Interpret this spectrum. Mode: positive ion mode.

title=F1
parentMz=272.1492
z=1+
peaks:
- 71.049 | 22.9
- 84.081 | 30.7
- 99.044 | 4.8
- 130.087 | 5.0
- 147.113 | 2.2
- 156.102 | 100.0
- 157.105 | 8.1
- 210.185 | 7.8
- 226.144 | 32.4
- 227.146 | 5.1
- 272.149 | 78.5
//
Likely formula C13H21NO5 ([M+H]+, ion C13H22NO5+). Confidence 0.72. Retention time: 341 s.
Fragment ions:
- 71.049 C4H7O+
- 84.081 C5H10N+
- 99.044 C5H7O2+
- 130.087 C6H12NO2+
- 156.102 C8H14NO2+
- 226.144 C12H20NO3+ (loss of CH2O2)
- 272.149 precursor

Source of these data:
Source: Burkholderia cenocepacia
MS platform: impact II
Sample metadata: medium: M9 minimal medium; genotype: hmgA mutant (pyomelanin-producing); strain: K56-2; method: positive mode, impact II
Title: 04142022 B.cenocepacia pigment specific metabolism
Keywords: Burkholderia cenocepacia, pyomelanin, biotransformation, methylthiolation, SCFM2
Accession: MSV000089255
